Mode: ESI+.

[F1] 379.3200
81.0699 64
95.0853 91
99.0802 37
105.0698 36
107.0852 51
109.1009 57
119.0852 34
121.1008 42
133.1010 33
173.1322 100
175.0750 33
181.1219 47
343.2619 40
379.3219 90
Tentative composition C24H43O3+. It comes off at 634 s.
Peaks: 379.3219 = precursor | 181.1219 = C11H17O2+ | 173.1322 = C13H17+ | 119.0852 = C9H11+ | 109.1009 = C8H13+ | 107.0852 = C8H11+ | 105.0698 = C8H9+ | 99.0802 = C6H11O+ | 95.0853 = C7H11+ | 81.0699 = C6H9+

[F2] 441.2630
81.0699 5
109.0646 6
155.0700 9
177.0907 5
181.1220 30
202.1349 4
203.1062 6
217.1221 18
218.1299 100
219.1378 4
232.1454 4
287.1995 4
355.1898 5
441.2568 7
Ion formula C27H37O5+; adduct and structure open. It comes off at 629 s.
Peaks: 355.1898 = C22H27O4+ (loss of C5H10O) | 219.1378 = C14H19O2+ | 218.1299 = C14H18O2+• | 217.1221 = C14H17O2+ | 203.1062 = C13H15O2+ | 181.1220 = C11H17O2+ | 177.0907 = C11H13O2+ | 155.0700 = C8H11O3+ | 109.0646 = C7H9O+ | 81.0699 = C6H9+

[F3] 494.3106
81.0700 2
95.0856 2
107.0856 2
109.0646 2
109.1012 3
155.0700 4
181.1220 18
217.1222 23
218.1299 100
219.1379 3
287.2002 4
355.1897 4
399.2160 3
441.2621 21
Tentative composition C27H44NO7+. It comes off at 629 s.
Peaks: 441.2621 = C27H37O5+ (loss of 2 H2O + NH3) | 287.2002 = C19H27O2+ | 218.1299 = C14H18O2+• | 217.1222 = C14H17O2+ | 181.1220 = C11H17O2+ | 155.0700 = C8H11O3+
